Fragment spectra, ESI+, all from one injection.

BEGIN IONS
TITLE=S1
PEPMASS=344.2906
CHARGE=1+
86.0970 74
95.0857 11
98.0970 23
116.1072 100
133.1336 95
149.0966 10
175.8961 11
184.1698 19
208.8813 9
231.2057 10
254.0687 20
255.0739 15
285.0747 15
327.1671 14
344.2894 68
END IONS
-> Ion C18H38N3O3+, likely [M+H]+ of C18H37N3O3; structure open. (p = 0.90). tR 3.3 min.
Fragment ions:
  86.0970 C5H12N+
  95.0857 C7H11+
  98.0970 C6H12N+
  116.1072 C6H14NO+
  133.1336 C6H17N2O+
  149.0966 C10H13O+ (C8H25N3O2 lost)
  184.1698 C11H22NO+ (C7H16N2O2 lost)
  344.2894 C18H38N3O3+ precursor

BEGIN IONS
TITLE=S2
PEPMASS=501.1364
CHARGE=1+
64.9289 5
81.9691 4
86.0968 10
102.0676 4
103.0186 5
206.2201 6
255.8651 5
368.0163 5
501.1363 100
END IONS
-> Unknown. tR 3.3 min.

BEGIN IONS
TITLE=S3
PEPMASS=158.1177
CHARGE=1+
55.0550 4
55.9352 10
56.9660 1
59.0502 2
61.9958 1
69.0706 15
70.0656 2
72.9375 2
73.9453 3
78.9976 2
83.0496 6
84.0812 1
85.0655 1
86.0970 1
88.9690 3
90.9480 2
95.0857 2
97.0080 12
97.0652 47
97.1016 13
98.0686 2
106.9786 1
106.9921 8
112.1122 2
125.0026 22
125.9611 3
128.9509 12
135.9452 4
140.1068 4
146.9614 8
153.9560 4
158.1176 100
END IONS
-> Ion formula C8H16NO2+; adduct and structure open. (p = 0.96). tR 1.9 min.
Fragment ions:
  55.0550 C4H7+ (C4H9NO2 lost)
  69.0706 C5H9+ (C3H7NO2 lost)
  83.0496 C5H7O+ (C3H9NO lost)
  97.0652 C6H9O+ (C2H7NO lost)
  97.1016 C7H13+ (CH3NO2 lost)
  112.1122 C7H14N+ (CH2O2 lost)
  140.1068 C8H14NO+ (H2O lost)
  158.1176 C8H16NO2+ precursor

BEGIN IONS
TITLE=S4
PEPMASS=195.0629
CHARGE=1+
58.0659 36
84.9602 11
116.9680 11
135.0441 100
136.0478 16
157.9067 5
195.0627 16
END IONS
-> Ion formula C8H12NaO4+; adduct and structure open. This ion alone may not settle the call. (p = 0.93). tR 2.1 min.
Fragment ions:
  135.0441 C8H7O2+ (H5NaO2 lost)
  195.0627 C8H12NaO4+ precursor

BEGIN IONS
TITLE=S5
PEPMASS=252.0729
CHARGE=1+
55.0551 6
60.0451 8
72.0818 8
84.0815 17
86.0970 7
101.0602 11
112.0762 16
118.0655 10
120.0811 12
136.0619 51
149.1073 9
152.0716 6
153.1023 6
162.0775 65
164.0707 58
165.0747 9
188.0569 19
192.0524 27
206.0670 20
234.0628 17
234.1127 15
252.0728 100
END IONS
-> Ion C9H10N5O4+, likely [M+H]+ of C9H9N5O4; structure open. (p = 0.96). tR 0.6 min.
Structure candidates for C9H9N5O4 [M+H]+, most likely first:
  2-(9H-purin-6-ylamino)butanedioic acid, O=C(O)CC(Nc1ncnc2[nH]cnc12)C(=O)O, p=0.52
  O=C(O)CC(N=c1ncnc2[nH][nH]cc1-2)C(=O)O (in silico), p=0.05
  other, p=0.43
Fragment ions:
  55.0551 C4H7+ (C5H3N5O4 lost)
  60.0451 C2H6NO+ (C7H4N4O3 lost)
  112.0762 C6H10NO+ (C3N4O3 lost)
  136.0619 C5H6N5+ (C4H4O4 lost)
  162.0775 C7H8N5+ (C2H2O4 lost)
  188.0569 C8H6N5O+ (CH2O2 + H2O lost)
  192.0524 C7H6N5O2+ (C2H4O2 lost)
  206.0670 C8H8N5O2+ (CH2O2 lost)
  234.0628 C9H8N5O3+ (H2O lost)
  252.0728 C9H10N5O4+ precursor

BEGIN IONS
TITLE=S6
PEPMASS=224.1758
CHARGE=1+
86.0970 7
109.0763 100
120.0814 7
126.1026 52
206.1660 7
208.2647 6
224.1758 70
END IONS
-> Ion C12H22N3O+, likely [M+H]+ of C12H21N3O; structure open. (p = 0.96). tR 2.1 min.
Fragment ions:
  86.0970 C5H12N+ (C7H10N2O lost)
  109.0763 C6H9N2+ (C6H13NO lost)
  120.0814 C8H10N+ (C4H12N2O lost)
  126.1026 C6H12N3+ (C6H10O lost)
  206.1660 C12H20N3+ (H2O lost)
  224.1758 C12H22N3O+ precursor

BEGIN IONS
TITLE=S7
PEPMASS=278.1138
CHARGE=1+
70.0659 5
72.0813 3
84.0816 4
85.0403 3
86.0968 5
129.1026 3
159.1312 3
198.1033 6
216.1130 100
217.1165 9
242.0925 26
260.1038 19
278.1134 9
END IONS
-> Ion C13H16N3O4+, likely [M+H]+ of C13H15N3O4; structure open. (p = 0.72). tR 2.3 min.
Fragment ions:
  70.0659 C4H8N+
  84.0816 C5H10N+ (C8H6N2O4 lost)
  86.0968 C5H12N+ (C8H4N2O4 lost)
  198.1033 C12H12N3+ (CH4O4 lost)
  216.1130 C12H14N3O+ (CH2O3 lost)
  242.0925 C13H12N3O2+ (2 H2O lost)
  260.1038 C13H14N3O3+ (H2O lost)
  278.1134 C13H16N3O4+ precursor

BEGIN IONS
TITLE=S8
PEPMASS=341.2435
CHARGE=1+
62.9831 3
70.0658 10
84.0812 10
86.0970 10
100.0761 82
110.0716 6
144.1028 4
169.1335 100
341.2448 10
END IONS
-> Ion formula C18H33N2O4+; adduct and structure open. (p = 0.96). tR 2.5 min.
Fragment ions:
  70.0658 C4H8N+
  84.0812 C5H10N+
  86.0970 C5H12N+
  100.0761 C5H10NO+
  169.1335 C9H17N2O+ (C9H16O3 lost)
  341.2448 C18H33N2O4+ precursor

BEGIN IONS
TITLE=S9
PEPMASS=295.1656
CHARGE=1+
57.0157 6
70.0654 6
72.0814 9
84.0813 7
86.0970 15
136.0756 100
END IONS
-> H-Tyr-Ile-OH, CCC(C)C(NC(=O)C(N)Cc1ccc(O)cc1)C(=O)O or a close isomer (C15H22N2O4, [M+H]+). (p = 0.91). tR 2.5 min.
Structure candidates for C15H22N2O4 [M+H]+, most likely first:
  H-Tyr-Ile-OH, CCC(C)C(NC(=O)C(N)Cc1ccc(O)cc1)C(=O)O, p=0.08
  H-Tyr-Leu-OH, CC(C)CC(NC(=O)C(N)Cc1ccc(O)cc1)C(=O)O, p=0.08
  other, p=0.84
Fragment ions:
  70.0654 C4H8N+
  72.0814 C4H10N+
  84.0813 C5H10N+
  86.0970 C5H12N+
  136.0756 C8H10NO+ (C7H13NO3 lost)

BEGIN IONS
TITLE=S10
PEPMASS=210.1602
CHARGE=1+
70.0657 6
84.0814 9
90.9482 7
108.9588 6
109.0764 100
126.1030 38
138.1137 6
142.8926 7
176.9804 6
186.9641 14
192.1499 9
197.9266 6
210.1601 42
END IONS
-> Ion C11H20N3O+, likely [M+H]+ of C11H19N3O; structure open. (p = 0.96). tR 0.7 min.
Fragment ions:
  70.0657 C4H8N+ (C7H12N2O lost)
  84.0814 C5H10N+ (C6H10N2O lost)
  109.0764 C6H9N2+ (C5H11NO lost)
  126.1030 C6H12N3+ (C5H8O lost)
  192.1499 C11H18N3+ (H2O lost)
  210.1601 C11H20N3O+ precursor

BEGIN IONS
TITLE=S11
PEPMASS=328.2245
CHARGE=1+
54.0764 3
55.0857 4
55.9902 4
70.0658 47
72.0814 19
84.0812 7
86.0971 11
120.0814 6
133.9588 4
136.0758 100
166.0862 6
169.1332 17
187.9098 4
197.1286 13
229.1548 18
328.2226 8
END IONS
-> Ion C16H30N3O4+, likely [M+H]+ of C16H29N3O4; structure open. (p = 0.95). tR 2.3 min.
Structure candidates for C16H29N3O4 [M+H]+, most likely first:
  Pro-Val-Ile, CCC(C)C(NC(=O)C(NC(=O)C1CCCN1)C(C)C)C(=O)O, p=0.08
  Diprotin B, CC(C)CC(NC(=O)C1CCCN1C(=O)C(N)C(C)C)C(=O)O, p=0.05
  other, p=0.87
Fragment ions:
  70.0658 C4H8N+
  72.0814 C4H10N+
  84.0812 C5H10N+
  86.0971 C5H12N+
  120.0814 C8H10N+
  136.0758 C8H10NO+ (C8H20N2O3 lost)
  166.0862 C9H12NO2+ (C7H18N2O2 lost)
  169.1332 C9H17N2O+ (C7H13NO3 lost)
  197.1286 C10H17N2O2+ (C6H13NO2 lost)
  229.1548 C11H21N2O3+ (C5H9NO lost)
  328.2226 C16H30N3O4+ precursor

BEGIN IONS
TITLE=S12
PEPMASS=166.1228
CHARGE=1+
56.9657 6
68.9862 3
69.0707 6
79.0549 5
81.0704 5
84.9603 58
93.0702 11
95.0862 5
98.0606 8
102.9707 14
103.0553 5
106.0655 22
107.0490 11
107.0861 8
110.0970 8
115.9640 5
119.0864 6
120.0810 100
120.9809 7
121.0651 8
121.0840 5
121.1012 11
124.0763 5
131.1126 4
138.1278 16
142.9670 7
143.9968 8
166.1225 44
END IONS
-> Ion formula C10H16NO+; adduct and structure open. (p = 1.00). tR 3.0 min.
Fragment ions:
  69.0707 C5H9+ (C5H7NO lost)
  79.0549 C6H7+ (C4H9NO lost)
  81.0704 C6H9+ (C4H7NO lost)
  93.0702 C7H9+ (C3H7NO lost)
  95.0862 C7H11+ (C3H5NO lost)
  98.0606 C5H8NO+ (C5H8 lost)
  103.0553 C8H7+ (C2H9NO lost)
  106.0655 C7H8N+ (C3H8O lost)
  107.0490 C7H7O+ (C3H9N lost)
  107.0861 C8H11+ (C2H5NO lost)
  110.0970 C7H12N+ (C3H4O lost)
  119.0864 C9H11+ (CH5NO lost)
  120.0810 C8H10N+ (C2H6O lost)
  121.0651 C8H9O+ (C2H7N lost)
  121.1012 C9H13+ (CH3NO lost)
  124.0763 C7H10NO+ (C3H6 lost)
  138.1278 C9H16N+ (CO lost)
  166.1225 C10H16NO+ precursor

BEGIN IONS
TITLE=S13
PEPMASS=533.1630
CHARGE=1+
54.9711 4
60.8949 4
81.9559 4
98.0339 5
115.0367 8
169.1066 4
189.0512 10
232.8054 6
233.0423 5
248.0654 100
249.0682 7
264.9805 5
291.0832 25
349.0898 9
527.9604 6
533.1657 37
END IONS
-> Ion C24H30NaO12+, likely [M+Na]+ of C24H30O12; structure open. (p = 0.91). tR 3.3 min.
Fragment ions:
  115.0367 C3H8NaO3+
  233.0423 C10H10NaO5+
  248.0654 C11H13NaO5+•
  264.9805 C5H6NaO11+
  291.0832 C13H16NaO6+
  349.0898 C15H18NaO8+ (C9H12O4 lost)
  533.1657 C24H30NaO12+ precursor

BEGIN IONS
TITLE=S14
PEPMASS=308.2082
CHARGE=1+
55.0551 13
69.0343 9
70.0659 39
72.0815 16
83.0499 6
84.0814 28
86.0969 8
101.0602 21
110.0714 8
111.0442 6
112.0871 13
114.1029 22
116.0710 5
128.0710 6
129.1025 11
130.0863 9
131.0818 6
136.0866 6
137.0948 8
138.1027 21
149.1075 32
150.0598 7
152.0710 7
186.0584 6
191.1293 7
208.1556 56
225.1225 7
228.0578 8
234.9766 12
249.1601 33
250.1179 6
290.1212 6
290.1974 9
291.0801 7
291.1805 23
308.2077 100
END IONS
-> Formula C15H25N5O2 ([M+H]+), rings plus double bonds: 6. No structure assigned. tR 0.4 min.
Fragment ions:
  55.0551 C4H7+
  69.0343 C4H5O+
  70.0659 C4H8N+
  72.0815 C4H10N+
  83.0499 C5H7O+
  84.0814 C5H10N+
  86.0969 C5H12N+
  101.0602 C5H9O2+
  110.0714 C5H8N3+ (C10H18N2O2 lost)
  111.0442 C6H7O2+ (C9H19N5 lost)
  112.0871 C5H10N3+ (C10H16N2O2 lost)
  114.1029 C5H12N3+ (C10H14N2O2 lost)
  116.0710 C5H10NO2+ (C10H16N4 lost)
  128.0710 C6H10NO2+ (C9H16N4 lost)
  129.1025 C6H13N2O+ (C9H13N3O lost)
  130.0863 C6H12NO2+ (C9H14N4 lost)
  131.0818 C5H11N2O2+ (C10H15N3 lost)
  136.0866 C7H10N3+ (C8H16N2O2 lost)
  137.0948 C7H11N3+•
  138.1027 C7H12N3+ (C8H14N2O2 lost)
  149.1075 C9H13N2+ (C6H13N3O2 lost)
  152.0710 C8H10NO2+ (C7H16N4 lost)
  191.1293 C10H15N4+ (C5H11NO2 lost)
  208.1556 C10H18N5+ (C5H8O2 lost)
  225.1225 C9H15N5O2+•
  249.1601 C14H21N2O2+ (CH5N3 lost)
  290.1974 C15H24N5O+ (H2O lost)
  291.1805 C15H23N4O2+ (NH3 lost)
  308.2077 C15H26N5O2+ precursor

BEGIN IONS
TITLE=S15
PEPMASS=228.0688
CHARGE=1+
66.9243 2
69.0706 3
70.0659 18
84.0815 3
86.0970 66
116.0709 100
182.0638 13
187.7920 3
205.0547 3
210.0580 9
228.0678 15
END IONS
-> Ion C10H14NO3S+, likely [M+H]+ of C10H13NO3S; structure open. (p = 0.88). tR 0.8 min.
Structure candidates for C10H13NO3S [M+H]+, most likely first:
  O=C(O)C1CCCN1C(=O)C1CC=CS1 (in silico), p=0.18
  other, p=0.82
Fragment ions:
  70.0659 C4H8N+ (C6H6O3S lost)
  116.0709 C5H10NO2+ (C5H4OS lost)
  182.0638 C9H12NOS+ (CH2O2 lost)
  210.0580 C10H12NO2S+ (H2O lost)
  228.0678 C10H14NO3S+ precursor

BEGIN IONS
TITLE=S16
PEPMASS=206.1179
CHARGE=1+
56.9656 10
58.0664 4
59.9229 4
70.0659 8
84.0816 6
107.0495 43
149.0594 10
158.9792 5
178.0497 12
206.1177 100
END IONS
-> Ion formula C12H16NO2+; adduct and structure open. (p = 0.99). tR 0.6 min.
Structure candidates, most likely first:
  N-cyclopropyl-3-(4-hydroxyphenyl)propanamide, O=C(CCc1ccc(O)cc1)NC1CC1 as [M+H]+, p=0.43
  O=C(CCc1ccc(O)cc1)NCCCO as [M+H-H2O]+ (in silico), p=0.03
  other, p=0.54
Fragment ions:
  70.0659 C4H8N+ (C8H8O2 lost)
  84.0816 C5H10N+ (C7H6O2 lost)
  107.0495 C7H7O+ (C5H9NO lost)
  149.0594 C9H9O2+ (C3H7N lost)
  206.1177 C12H16NO2+ precursor

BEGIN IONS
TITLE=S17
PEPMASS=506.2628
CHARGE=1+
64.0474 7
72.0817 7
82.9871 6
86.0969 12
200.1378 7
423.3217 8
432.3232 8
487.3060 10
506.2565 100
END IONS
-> No annotation. tR 3.4 min.

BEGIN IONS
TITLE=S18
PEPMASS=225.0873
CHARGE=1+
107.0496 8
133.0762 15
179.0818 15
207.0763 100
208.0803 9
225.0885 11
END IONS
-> Ion C10H13N2O4+, likely [M+H]+ of C10H12N2O4; structure open. (p = 0.96). tR 1.4 min.
Structure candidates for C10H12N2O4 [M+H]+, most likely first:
  3-[5-(2-carboxyethyl)pyrazin-2-yl]propanoic acid, O=C(O)CCc1cnc(CCC(=O)O)cn1, p=0.28
  other, p=0.72
Fragment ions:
  107.0496 C7H7O+ (C3H6N2O3 lost)
  133.0762 C8H9N2+ (C2H4O4 lost)
  179.0818 C9H11N2O2+ (CH2O2 lost)
  207.0763 C10H11N2O3+ (H2O lost)
  225.0885 C10H13N2O4+ precursor

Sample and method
Species: Rattus norvegicus
MS platform: Q Exactive
Sample: strain: Sprague Dawley; method: C18 reverse phase, positive mode, Q Exactive; treatment: prebiotic diet (GOS and polydextrose); material: feces; time: time point 3; latitude and longitude as deposited: 42.06 N, 87.67 W; sleep: sleep deprivation; extract: methanol-water methanol-water (1:1)
Project: ONR Primary - Stool and Plasma
